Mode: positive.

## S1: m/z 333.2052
333.2046 100 C20H29O4+ (precursor)
315.1960 43 C20H27O3+ loss of H2O
297.1838 23 C20H25O2+ loss of 2 H2O
287.1980 10
273.1850 9 C18H25O2+ loss of C2H4O2
203.1434 22 C14H19O+
199.1121 21 C14H15O+
161.1320 7 C12H17+
143.0850 8 C11H11+
133.0646 9 C9H9O+
115.0390 8 C5H7O3+
107.0855 7 C8H11+
105.0698 12 C8H9+
99.0805 10 C6H11O+
93.0698 11 C7H9+
87.0440 38 C4H7O2+
81.0700 12 C6H9+
71.0856 8 C5H11+
Assignment: The ion is C20H29O4+. Observed at 298 s.

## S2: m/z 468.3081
380.0459 7
339.2916 6
327.2884 100 C20H39O3+
184.0737 13 C5H15NO4P+
166.9111 6
148.9441 6
128.1617 6
95.0858 9 C7H11+
81.0699 6 C6H9+
71.0858 7 C5H11+
62.0605 14 C2H8NO+
57.0703 11 C4H9+
Assignment: The ion is C22H47NO7P+. Class: Glycerophospholipids. Observed at 389 s.

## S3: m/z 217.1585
217.1583 57 C15H21O+ (precursor)
199.1481 37 C15H19+ loss of H2O
161.0963 11 C11H13O+ loss of C4H8
159.1168 100 C12H15+ loss of C3H6O
157.1011 29 C12H13+ loss of C3H8O
153.9368 15
147.1169 5 C11H15+ loss of C4H6O
147.0804 5 C10H11O+ loss of C5H10
143.0855 20 C11H11+ loss of C4H10O
135.9265 6
133.0650 5 C9H9O+ loss of C6H12
131.0853 5 C10H11+ loss of C5H10O
119.0855 12 C9H11+ loss of C6H10O
117.0696 5 C9H9+
95.0855 4 C7H11+
91.0543 4 C7H7+
81.0701 4 C6H9+
67.0544 5 C5H7+
Assignment: The ion is C15H21O+. Observed at 329 s.

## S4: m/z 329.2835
329.2834 100 C23H37O+ (precursor)
311.2721 48 C23H35+ loss of H2O
271.2411 72 C20H31+ loss of C3H6O
187.1479 28 C14H19+
177.1638 32 C13H21+
163.1481 30 C12H19+
161.1325 39 C12H17+
159.1167 29 C12H15+
149.1322 27 C11H17+
147.1168 33 C11H15+
133.1012 48 C10H13+
121.1015 44 C9H13+
119.0854 32 C9H11+
109.1011 52 C8H13+
107.0851 35 C8H11+
95.0853 56 C7H11+
93.0699 54 C7H9+
81.0700 37 C6H9+
Assignment: The ion is C23H37O+. Observed at 488 s.

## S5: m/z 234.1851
234.1850 100 C15H24NO+ (precursor)
190.1593 17 C13H20N+ loss of C2H4O
138.8985 5
93.0699 4 C7H9+
81.0703 4 C6H9+
79.0543 4 C6H7+
71.0860 4 C5H11+
69.0501 4
67.0545 4 C5H7+
56.9960 4
56.9653 5
54.0081 3
Assignment: The ion is C15H24NO+. Observed at 233 s.

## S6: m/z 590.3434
541.4409 6
450.3297 8
449.3262 80 C27H45O5+
313.2733 18 C19H37O3+
184.0732 54 C5H15NO4P+
137.0596 100 C8H9O2+
109.1011 7 C8H13+
109.0649 25 C7H9O+
95.0855 19 C7H11+
91.0542 7 C7H7+
86.0966 8 C5H12N+
85.1010 10 C6H13+
83.0855 7 C6H11+
81.0700 10 C6H9+
81.0336 9 C5H5O+
79.0543 34 C6H7+
71.0859 20 C5H11+
57.0703 19 C4H9+
Assignment: The ion is C29H53NO9P+. Observed at 389 s.

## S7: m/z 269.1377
269.1378 27 C14H21O5+ (precursor)
251.1272 100 C14H19O4+ loss of H2O
219.1021 48 C13H15O3+ loss of CH6O2
219.0172 6
201.0890 5
177.0913 37 C11H13O2+ loss of C3H8O3
159.0802 8 C11H11O+
129.0547 40 C6H9O3+
128.0995 5
113.0706 6
111.0804 6 C7H11O+
111.0439 37 C6H7O2+
109.0646 53 C7H9O+
107.0488 8 C7H7O+
101.0597 22 C5H9O2+
91.9150 10
83.0492 33 C5H7O+
57.0336 6 C3H5O+
Assignment: Best ion formula, uncertain: C14H21O5+. Observed at 221 s.

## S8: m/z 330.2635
299.2003 25
277.2168 30 C18H29O2+ loss of 2 H2O + NH3
189.1123 93 C9H17O4+
140.1433 22
125.0960 100 C8H13O+
117.0698 21 C9H9+
107.0856 36 C8H11+
105.0698 21 C8H9+
99.0804 70 C6H11O+
97.1012 86 C7H13+
95.0854 28 C7H11+
93.0699 22 C7H9+
83.0856 31 C6H11+
81.0700 37 C6H9+
79.0543 25 C6H7+
71.0859 69 C5H11+
67.0547 25 C5H7+
55.0547 27 C4H7+
Assignment: The ion is C18H36NO4+. Observed at 334 s.

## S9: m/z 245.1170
245.1170 100 C15H17O3+ (precursor)
213.0917 40 C14H13O2+ loss of CH4O
185.0967 14 C13H13O+ loss of C2H4O2
171.0807 12 C12H11O+ loss of C3H6O2
162.9064 6
148.9958 6
85.0787 5
Assignment: The ion is C15H17O3+. Observed at 240 s.

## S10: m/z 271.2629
271.2626 100 C17H35O2+ (precursor)
128.8463 5
117.0916 12 C6H13O2+
111.1163 6 C8H15+
103.0752 41 C5H11O2+
97.1015 11 C7H13+
95.0859 9 C7H11+
85.1014 9 C6H13+
83.0859 12 C6H11+
81.0704 6 C6H9+
81.0081 5
71.0861 29 C5H11+
69.0704 22 C5H9+
57.0703 55 C4H9+
55.0549 8 C4H7+
Assignment: Ion C17H35O2+, likely [M+H]+ of C17H34O2; structure open. Observed at 549 s.

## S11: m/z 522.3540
522.3561 6 C26H53NO7P+ (precursor)
389.7249 3
184.0734 15 C5H15NO4P+
123.9126 3
110.8711 3
104.1069 100 C5H14NO+
93.9594 3
86.0963 14 C5H12N+
85.1029 3
63.0121 3
Assignment: The ion is C26H53NO7P+. Observed at 329 s.

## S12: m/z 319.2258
319.2248 100 C20H31O3+ (precursor)
301.2160 41 C20H29O2+ loss of H2O
283.2038 6
171.1169 9 C13H15+
147.0807 8 C10H11O+
139.1114 7 C9H15O+
121.0649 7 C8H9O+
119.0854 21 C9H11+
105.0696 7 C8H9+
95.0855 7 C7H11+
93.0697 21 C7H9+
91.0543 7 C7H7+
85.0648 6 C5H9O+
81.0699 24 C6H9+
79.0544 7 C6H7+
71.0859 7 C5H11+
69.0701 20 C5H9+
67.0545 7 C5H7+
Assignment: The ion is C20H31O3+. Observed at 357 s.

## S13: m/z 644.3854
585.3171 5 C28H51NaO9P+ loss of C3H9N
462.3234 5
461.3232 33 C26H46NaO5+
184.0732 100
148.8878 5
146.9822 18 C2H5NaO4P+
124.9999 4
86.0963 33 C5H12N+
71.0496 3
57.0704 4 C4H9+
51.0175 3
Assignment: The ion is C31H60NNaO9P+. Class: Glycerophospholipids. Observed at 435 s.

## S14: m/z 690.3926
631.3217 10 C29H53NaO11P+ loss of C3H9N
595.6967 2
507.3274 22 C27H48NaO7+
504.6793 3
357.9428 3
313.2732 11 C19H37O3+
280.9913 2
272.7551 2
185.0762 4
184.0731 100
146.9817 3
125.0000 4
109.1009 3
104.1069 2
86.0964 42 C5H12N+
81.0702 3
71.0857 2
71.0729 3
Assignment: The ion is C32H62NNaO11P+. Observed at 387 s.

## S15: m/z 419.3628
401.3548 17
385.3286 7
384.3250 85 C26H42NO+ loss of H2O + NH3
367.3013 5
355.2981 5 C25H39O+ loss of CH8N2O
200.0013 4
187.1481 6 C14H19+
159.1175 5 C12H15+
145.1014 8 C11H13+
131.0854 39 C10H11+
117.0701 33 C9H9+
106.0735 4
105.0698 100 C8H9+
70.8818 3
Assignment: The ion is C26H47N2O2+. Observed at 331 s.

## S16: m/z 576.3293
435.3097 72 C26H43O5+
376.3389 4
199.9814 4
181.1098 3
141.0545 4
109.1008 9 C8H13+
104.1068 4
95.0854 6 C7H11+
85.1013 6 C6H13+
83.9789 3
81.0696 5 C6H9+
81.0336 100 C5H5O+
71.0857 15 C5H11+
69.0704 4 C5H9+
60.9479 3
57.0704 25 C4H9+
Assignment: The ion is C28H51NO9P+. Observed at 386 s.

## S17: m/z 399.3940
399.3942 46 C24H51N2O2+ (precursor)
382.3864 25
381.3835 100 C24H49N2O+ loss of H2O
213.9638 6
119.0856 6 C9H11+
117.1385 25 C6H17N2+
100.1120 89 C6H14N+
83.0855 8 C6H11+
81.0697 5 C6H9+
55.0547 6 C4H7+
Assignment: Ion C24H51N2O2+, likely [M+H]+ of C24H50N2O2; structure open. Class: Fatty Acyls. Observed at 327 s.
Candidates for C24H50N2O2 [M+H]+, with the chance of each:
- N-(6-aminohexyl)-12-hydroxyoctadecanamide, CCCCCCC(O)CCCCCCCCCCC(=O)NCCCCCCN: 30%
- CCCCCCCCCCCCCCCC(O)CC(=O)NCCCCCCN (in silico): 4%
- CCCCCCCCC(O)CCCCCCCCC(=O)NCCCCCCN (in silico): 3%
- something else: 63%

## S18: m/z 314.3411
314.3408 100 C20H44NO+ (precursor)
117.0699 8
109.1017 6 C8H13+
104.1072 6 C5H14NO+
85.1014 6 C6H13+
71.0858 21 C5H11+
57.0703 12 C4H9+
57.0339 6 C3H5O+
55.0549 5 C4H7+
Assignment: Best ion formula, uncertain: C20H44NO+. Observed at 424 s.

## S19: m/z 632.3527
632.3516 8 C29H56NNaO10P+ (precursor)
573.2807 49 C26H47NaO10P+ loss of C3H9N
475.4592 5
450.2923 17
449.2861 100 C24H42NaO6+
317.0385 4
278.7794 3
278.7516 5
184.0732 67
146.9815 46 C2H5NaO4P+
124.9998 5
104.1068 6 C5H14NO+
91.0643 4
86.0965 90 C5H12N+
71.0861 4
57.0704 4
Assignment: C29H56NO10P, [M+Na]+: PC 21:1;O2 or an isomer (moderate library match). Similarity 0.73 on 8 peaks. Observed at 384 s.

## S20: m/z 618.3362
559.2664 5
435.2669 7 C25H40O4P+
184.0732 100
146.9817 11 C2H5NaO4P+
124.9996 6
104.1070 4 C5H14NO+
86.0965 22 C5H12N+
60.0813 4
Assignment: The ion is C28H54NNaO10P+. Observed at 383 s.

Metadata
Organism or sample type: Mus musculus
Instrument: Q Exactive
Sample metadata: extract: methanol-water (1:1); method: C18 reverse phase, positive ESI, Q Exactive; sex: female
Study: ABX 3D Mouse Plates 17-21
Keywords: Antibiotics, mouse models
